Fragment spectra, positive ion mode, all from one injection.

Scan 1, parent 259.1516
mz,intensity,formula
251.0228,1,
242.1391,7,
241.1336,5,
240.1234,3,
237.0333,1,
232.0693,1,
231.0654,9,
228.1283,1,
227.1252,23,C8H15N6O2+ (CH4O lost)
216.1010,2,
203.0704,2,
196.1026,3,
195.0990,73,C7H11N6O+ (C2H8O2 lost)
166.0911,3,
165.0884,100,C6H9N6+ (C3H10O3 lost)
153.0547,2,
151.0728,21,
147.0653,1,
129.0544,1,
128.0706,5,C6H10NO2+
127.0754,4,
126.0914,8,
102.0916,2,
86.0600,1,
85.0649,2,
84.0808,3,
81.0699,2,
71.0686,2,
70.0653,28,C4H8N+
Annotation: Ion C9H19N6O3+, likely [M+H]+ of C9H18N6O3; structure open. Likely class: Triazines. Estimated probability 0.94. Eluted at 1.5 min.
Chance of each structure for C9H18N6O3 [M+H]+: COCNc1nc(NCOC)nc(NCOC)n1 45% | COCNc1nc(N)nc(N(COC)COC)n1 24% | something else 31%

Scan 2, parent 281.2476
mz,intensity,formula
263.2371,56,C18H31O+ (H2O lost)
245.2264,66,C18H29+ (2 H2O lost)
221.2263,15,C16H29+ (C2H4O2 lost)
189.1638,15,
179.1434,13,C12H19O+
175.1482,22,
165.1275,17,C11H17O+
163.1481,16,C12H19+
161.1326,22,
151.1118,16,C10H15O+
149.1325,24,C11H17+
147.1169,31,C11H15+
137.1326,12,C10H17+
137.0962,13,C9H13O+
135.1169,23,C10H15+
133.1012,32,C10H13+
125.1325,15,C9H17+
123.1168,24,C9H15+
121.1012,26,C9H13+
119.0856,24,C9H11+
111.1169,48,C8H15+
109.1012,45,C8H13+
107.0855,24,C8H11+
105.0700,17,C8H9+
97.1012,94,C7H13+
97.0649,13,C6H9O+
95.0856,60,C7H11+
93.0699,18,C7H9+
83.0855,87,C6H11+
81.0699,56,C6H9+
71.0856,25,C5H11+
70.0652,12,
69.0700,100,C5H9+
67.0544,26,C5H7+
57.0702,33,C4H9+
55.0546,33,
Annotation: C18H32O2, seen as [M+H]+: FA 18:2. Eluted at 1.6 min.

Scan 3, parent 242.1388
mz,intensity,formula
242.1387,100,C12H20NO4+ (precursor)
225.1237,12,
224.1279,22,C12H18NO3+ (H2O lost)
224.0925,11,
223.1229,6,
197.1287,21,
197.0810,13,C10H13O4+ (C2H7N lost)
196.1332,6,C11H18NO2+ (CH2O2 lost)
196.0970,14,C10H14NO3+ (C2H6O lost)
179.0702,13,C10H11O3+ (C2H9NO lost)
171.0920,4,
168.0811,5,
167.0704,9,C9H11O3+ (C3H9NO lost)
165.0548,8,C9H9O3+ (C3H11NO lost)
151.0728,4,
137.0599,6,C8H9O2+
129.0659,5,
128.0707,92,C6H10NO2+
123.1168,7,C9H15+
120.0446,4,C7H6NO+
113.0598,9,C6H9O2+
109.0649,4,C7H9O+
102.0915,42,C5H12NO+
100.0758,6,C5H10NO+
96.0445,6,C5H6NO+
86.0965,24,C5H12N+
85.0649,19,C5H9O+
85.0285,5,C4H5O2+
84.0809,28,C5H10N+
84.0444,13,C4H6NO+
81.0701,5,C6H9+
71.0686,5,
71.0492,4,
70.0653,22,C4H8N+
67.0544,7,C5H7+
57.0702,5,C4H9+
Annotation: Composition C12H20NO4+; not identified further. Estimated probability 1.00. Eluted at 1.6 min.

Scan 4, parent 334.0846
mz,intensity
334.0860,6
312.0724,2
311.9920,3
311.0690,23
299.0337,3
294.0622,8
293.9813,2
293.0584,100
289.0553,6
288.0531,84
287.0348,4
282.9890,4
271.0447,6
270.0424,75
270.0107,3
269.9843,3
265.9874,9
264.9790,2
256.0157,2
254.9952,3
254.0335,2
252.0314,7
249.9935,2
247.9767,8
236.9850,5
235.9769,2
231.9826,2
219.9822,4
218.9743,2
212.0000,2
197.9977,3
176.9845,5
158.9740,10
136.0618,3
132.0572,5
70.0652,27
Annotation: Unknown. Eluted at 1.6 min.

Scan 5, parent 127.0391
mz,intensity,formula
127.0392,99,C6H7O3+ (precursor)
110.0600,1,
109.1013,1,
109.0649,12,
109.0285,12,C6H5O2+ (H2O lost)
108.0446,1,
100.0757,1,
99.0806,3,
99.0442,5,C5H7O2+ (CO lost)
97.0648,1,
85.0648,12,
85.0510,3,
85.0285,16,C4H5O2+ (C2H2O lost)
83.0492,4,
82.0730,2,
82.0652,4,
82.0369,4,
81.0700,37,
81.0336,100,C5H5O+ (CH2O2 lost)
79.0543,6,
71.0493,8,C4H7O+ (C2O2 lost)
71.0129,14,C3H3O2+ (C3H4O lost)
69.0337,2,
67.0544,4,
57.0338,4,
55.0546,3,
55.0182,3,
53.0390,4,
Annotation: Composition C6H7O3+; not identified further. Estimated probability 1.00. Eluted at 1.6 min.

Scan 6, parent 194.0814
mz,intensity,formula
179.0703,35,
178.0863,55,
178.0495,23,C9H8NO3+ (CH4 lost)
177.0548,15,C10H9O3+ (NH3 lost)
161.0598,9,
155.0704,19,C8H11O3+ (C2HN lost)
154.0500,10,C7H8NO3+ (C3H4 lost)
151.0755,66,C9H11O2+ (HNCO lost)
150.0915,17,C9H12NO+ (CO2 lost)
139.0392,10,C7H7O3+ (C3H5N lost)
137.0599,100,C8H9O2+ (C2H3NO lost)
136.0394,19,C7H6NO2+ (C3H6O lost)
133.0650,32,C9H9O+ (CH3NO2 lost)
123.0805,18,C8H11O+ (C2HNO2 lost)
123.0442,13,C7H7O2+ (C3H5NO lost)
119.0494,10,C8H7O+ (C2H5NO2 lost)
113.9638,10,
113.0234,39,C5H5O3+ (C5H7N lost)
111.0441,8,C6H7O2+ (C4H5NO lost)
110.0602,10,C6H8NO+ (C4H4O2 lost)
109.0649,52,C7H9O+ (C3H3NO2 lost)
105.0700,21,C8H9+ (C2H3NO3 lost)
97.0285,10,C5H5O2+ (C5H7NO lost)
95.0856,11,C7H11+ (C3HNO3 lost)
95.0492,40,C6H7O+ (C4H5NO2 lost)
95.0129,9,C5H3O2+ (C5H9NO lost)
91.0543,9,C7H7+
85.0649,11,C5H9O+
85.0285,35,C4H5O2+
83.0492,52,C5H7O+
81.0700,26,C6H9+
81.0336,11,C5H5O+
79.0544,8,C6H7+
69.0337,9,C4H5O+
67.0544,12,C5H7+
55.0546,9,C4H7+
Annotation: Composition C10H12NO3+; not identified further. Estimated probability 0.96. Eluted at 1.6 min.

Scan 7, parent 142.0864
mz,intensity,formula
142.0864,59,C7H12NO2+ (precursor)
131.9744,5,
125.0598,2,
125.0234,7,
124.0759,4,C7H10NO+ (H2O lost)
120.0237,4,
118.9624,2,
115.0391,2,
113.9638,7,
113.0598,1,
100.0395,2,
97.1011,1,
97.0842,5,
97.0648,3,
97.0285,3,
96.0808,100,C6H10N+ (CH2O2 lost)
95.0856,3,
95.0493,2,
90.9477,2,
88.0232,4,
85.0285,3,
83.0491,1,
81.0699,4,
81.0336,2,
79.0543,2,
79.0179,9,C5H3O+ (C2H9NO lost)
72.9373,3,
71.0492,1,
70.0653,23,C4H8N+ (C3H4O2 lost)
69.0700,1,
69.0336,1,
67.0544,2,
57.0339,1,
56.9426,1,
55.0546,2,
55.0182,1,
Annotation: Composition C7H12NO2+; not identified further. Estimated probability 1.00. Eluted at 1.7 min.

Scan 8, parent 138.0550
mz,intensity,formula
138.0549,39,C7H8NO2+ (precursor)
127.0391,3,
121.0648,4,
121.0475,6,
121.0285,26,C7H5O2+ (NH3 lost)
120.0445,100,C7H6NO+ (H2O lost)
119.0492,6,
115.9701,5,
114.9709,7,
111.0805,3,
111.0441,7,C6H7O2+ (HCN lost)
110.0603,7,C6H8NO+ (CO lost)
109.0649,6,
109.0286,6,C6H5O2+ (CH3N lost)
97.0649,6,
97.0285,12,C5H5O2+ (C2H3N lost)
95.0857,3,
95.0492,8,C6H7O+ (HNCO lost)
94.0651,5,C6H8N+ (CO2 lost)
93.0700,10,
93.0336,2,
92.0576,2,
92.0495,3,
91.0543,8,
83.0492,6,C5H7O+ (C2HNO lost)
81.0699,9,
81.0335,3,
79.0543,7,C6H7+ (CHNO2 lost)
71.0492,2,
69.0336,2,
67.0544,6,C5H7+ (C2HNO2 lost)
65.0387,4,
56.9651,5,
55.0546,2,
55.0182,3,
53.0390,2,
Annotation: Composition C7H8NO2+; not identified further. Possibly formed in the source. Estimated probability 1.00. Eluted at 1.8 min.

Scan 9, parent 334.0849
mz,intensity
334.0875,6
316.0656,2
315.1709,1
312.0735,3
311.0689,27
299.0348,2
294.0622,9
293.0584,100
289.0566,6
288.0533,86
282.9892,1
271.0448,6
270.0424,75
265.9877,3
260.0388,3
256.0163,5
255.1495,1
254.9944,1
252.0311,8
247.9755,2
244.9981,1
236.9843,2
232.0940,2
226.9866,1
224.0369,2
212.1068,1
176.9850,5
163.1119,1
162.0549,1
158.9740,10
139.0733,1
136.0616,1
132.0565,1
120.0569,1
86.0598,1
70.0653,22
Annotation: No annotation. Eluted at 1.8 min.

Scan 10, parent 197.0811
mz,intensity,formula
197.0813,31,C10H13O4+ (precursor)
181.0859,50,
180.1019,30,
179.0703,9,C10H11O3+ (H2O lost)
178.0863,6,
171.1015,8,
156.1019,12,
153.0910,100,C9H13O2+ (CO2 lost)
151.0754,15,C9H11O2+ (CH2O2 lost)
142.0499,45,
139.0754,26,C8H11O2+ (C2H2O2 lost)
139.0390,38,C7H7O3+ (C3H6O lost)
138.0914,7,
137.0598,29,C8H9O2+ (C2H4O2 lost)
135.0805,10,C9H11O+ (CH2O3 lost)
133.0649,8,C9H9O+ (CH2O2 + H2O lost)
127.0390,7,C6H7O3+ (C4H6O lost)
125.0961,5,C8H13O+ (C2O3 lost)
125.0597,34,C7H9O2+ (C3H4O2 lost)
125.0234,54,C6H5O3+ (C4H8O lost)
124.0394,6,
115.0390,14,C5H7O3+ (C5H6O lost)
113.0233,13,C5H5O3+ (C5H8O lost)
111.0805,15,C7H11O+ (C3H2O3 lost)
109.0648,15,C7H9O+ (C3H4O3 lost)
105.0700,5,C8H9+ (C2H4O4 lost)
100.0393,10,
97.0284,15,C5H5O2+
95.0492,11,C6H7O+
93.0699,6,C7H9+
86.0964,6,
85.0284,10,C4H5O2+
83.0491,14,C5H7O+
83.0128,9,C4H3O2+
81.0699,8,C6H9+
57.0702,7,C4H9+
Annotation: Composition C10H13O4+; not identified further. Estimated probability 0.99. Eluted at 1.8 min.

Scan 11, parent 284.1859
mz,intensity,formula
284.1865,10,C15H26NO4+ (precursor)
266.1752,18,C15H24NO3+ (H2O lost)
265.2529,2,
248.1647,5,C15H22NO2+ (2 H2O lost)
247.2422,3,
197.1173,9,C11H17O3+ (C4H9NO lost)
196.0970,3,
179.0704,3,
163.1482,2,
159.1015,2,
153.1274,2,
149.1327,3,
141.0911,6,C8H13O2+
139.1119,2,
135.1169,4,
123.0805,4,C8H11O+
121.1012,3,
111.0805,2,
109.1013,3,
107.0856,2,
97.1012,4,C7H13+
97.0650,3,
95.0856,14,C7H11+
93.0700,3,
88.0758,3,
85.1012,3,
83.0856,5,C6H11+
81.0700,5,C6H9+
71.0856,5,C5H11+
71.0686,2,
71.0492,2,
70.0653,100,C4H8N+
69.0700,6,C5H9+
67.0544,2,
57.0702,7,C4H9+
55.0546,2,
Annotation: Composition C15H26NO4+; not identified further. Estimated probability 1.00. Eluted at 1.8 min.

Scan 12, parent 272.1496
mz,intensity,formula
272.1505,2,C13H22NO5+ (precursor)
254.1386,8,C13H20NO4+ (H2O lost)
253.1342,2,
236.1282,8,C13H18NO3+ (2 H2O lost)
227.1109,2,
226.1075,8,C11H16NO4+ (C2H6O lost)
209.1003,2,
208.1324,3,
208.0970,10,C11H14NO3+ (C2H8O2 lost)
185.0811,1,
181.1056,3,
180.1020,17,C10H14NO2+ (C3H8O3 lost)
167.0703,6,C9H11O3+
166.0862,9,C9H12NO2+
139.0755,3,
129.0547,3,
128.0707,1,
114.0550,2,
111.0441,6,C6H7O2+
101.0598,3,
96.0444,3,
95.0856,6,C7H11+
93.0699,2,
88.0757,2,
71.0685,3,
71.0492,6,C4H7O+
70.0652,100,C4H8N+
62.9820,3,
Annotation: Ion C13H22NO5+, likely [M+H]+ of C13H21NO5; structure open. Estimated probability 0.72. Eluted at 1.8 min.

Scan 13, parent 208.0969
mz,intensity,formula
208.0937,4,
181.1053,6,
180.1019,100,C10H14NO2+ (CO lost)
152.0704,1,
143.9968,1,
135.0441,1,
129.0546,1,
96.0444,35,C5H6NO+
84.9597,3,
83.0491,8,C5H7O+
70.0652,18,C4H8N+
68.0496,1,
55.0181,2,
Annotation: Composition C11H14NO3+; not identified further. Estimated probability 0.99. Eluted at 1.9 min.

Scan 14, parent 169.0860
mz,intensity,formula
169.0851,95,C9H13O3+ (precursor)
151.1115,15,
151.0754,79,C9H11O2+ (H2O lost)
151.0395,12,
146.9613,16,
141.0547,35,C7H9O3+ (C2H4 lost)
133.1013,19,
128.9509,14,
127.0755,13,C7H11O2+ (C2H2O lost)
127.0391,14,C6H7O3+ (C3H6 lost)
126.0914,14,
125.0607,19,C7H9O2+ (C2H4O lost)
123.0805,82,C8H11O+ (CH2O2 lost)
123.0442,43,C7H7O2+ (C2H6O lost)
113.0233,50,C5H5O3+ (C4H8 lost)
111.0441,29,C6H7O2+ (C3H6O lost)
109.1012,16,
109.0649,100,C7H9O+ (C2H4O2 lost)
109.0285,36,C6H5O2+ (C3H8O lost)
107.0855,12,C8H11+ (CH2O3 lost)
105.0700,23,C8H9+ (CH2O2 + H2O lost)
99.0441,62,C5H7O2+ (C4H6O lost)
98.0492,19,
97.0477,27,
96.0444,54,
95.0856,33,C7H11+ (C2H2O3 lost)
95.0492,18,C6H7O+ (C3H6O2 lost)
91.0543,12,C7H7+ (C2H6O3 lost)
85.0284,47,C4H5O2+ (C5H8O lost)
83.0491,15,C5H7O+ (C4H6O2 lost)
81.0700,54,C6H9+ (C3H4O3 lost)
81.0335,13,C5H5O+ (C4H8O2 lost)
79.0543,17,C6H7+ (C3H6O3 lost)
71.0492,19,C4H7O+ (C5H6O2 lost)
70.0652,20,
67.0544,14,C5H7+
Annotation: Formula only (level 4): C9H12O3, [M+H]+. Eluted at 2.0 min.

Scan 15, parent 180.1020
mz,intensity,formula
180.1018,62,C10H14NO2+ (precursor)
166.0863,5,C9H12NO2+ (CH2 lost)
163.0867,11,
162.0546,11,
161.0595,2,
149.0304,3,
139.0753,2,
139.0390,11,
138.0912,2,
138.0549,12,C7H8NO2+ (C3H6 lost)
136.0757,17,C8H10NO+ (C2H4O lost)
135.0918,11,
135.0805,9,C9H11O+ (CH3NO lost)
129.0546,4,
127.0389,2,
121.0648,15,C8H9O+ (C2H5NO lost)
120.0445,5,C7H6NO+ (C3H8O lost)
113.9637,3,
111.0441,3,
107.0855,3,
105.0699,2,
97.0477,4,
97.0284,4,C5H5O2+ (C5H9N lost)
96.0444,100,C5H6NO+ (C5H8O lost)
95.0684,3,
95.0492,5,C6H7O+ (C4H7NO lost)
94.0652,79,C6H8N+ (C4H6O2 lost)
93.0699,5,C7H9+ (C3H5NO2 lost)
83.0491,53,C5H7O+ (C5H7NO lost)
81.0335,4,
79.0543,3,
71.0685,2,
70.0652,73,C4H8N+
68.0496,2,
55.0546,14,C4H7+
55.0182,18,C3H3O+
Annotation: Composition C10H14NO2+; not identified further. Estimated probability 0.99. Eluted at 2.0 min.

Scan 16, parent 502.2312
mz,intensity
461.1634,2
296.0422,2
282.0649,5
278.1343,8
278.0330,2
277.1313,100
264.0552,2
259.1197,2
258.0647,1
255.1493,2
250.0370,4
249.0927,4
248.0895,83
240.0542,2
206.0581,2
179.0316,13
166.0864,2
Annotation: Not annotated. Eluted at 2.0 min.

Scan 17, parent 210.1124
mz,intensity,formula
210.1125,21,C11H16NO3+ (precursor)
192.1019,11,C11H14NO2+ (H2O lost)
182.1072,5,
182.0823,2,
181.1054,25,
180.1019,4,
168.0654,2,
166.0864,1,
165.1115,1,
164.1071,19,C10H14NO+ (CH2O2 lost)
164.0703,1,
159.0653,2,
154.0862,2,
114.0550,3,
113.0597,4,
108.0808,3,
97.0477,7,
96.0807,1,
96.0444,75,C5H6NO+
95.0491,1,
85.0648,1,
85.0284,4,
84.0525,1,
83.0491,3,
71.0685,4,
70.0652,100,C4H8N+
69.0700,5,C5H9+
68.0496,4,
Annotation: Composition C11H16NO3+; not identified further. Estimated probability 1.00. Eluted at 2.0 min.

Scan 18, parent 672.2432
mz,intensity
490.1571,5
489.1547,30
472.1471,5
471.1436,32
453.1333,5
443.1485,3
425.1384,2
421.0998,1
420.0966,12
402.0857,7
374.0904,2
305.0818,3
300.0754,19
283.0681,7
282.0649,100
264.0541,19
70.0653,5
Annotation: No confident match or formula. Eluted at 2.1 min.

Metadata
Source given for the study: Alternaria
MS platform: Q Exactive
Preparation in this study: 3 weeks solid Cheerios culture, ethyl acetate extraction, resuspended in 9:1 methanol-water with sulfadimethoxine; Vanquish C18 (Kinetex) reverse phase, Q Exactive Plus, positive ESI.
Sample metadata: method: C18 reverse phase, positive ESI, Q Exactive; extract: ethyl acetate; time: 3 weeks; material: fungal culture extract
Study: Chemical and Genetic Fungal Diversity
Keywords: LCMS, ALTERNARIA
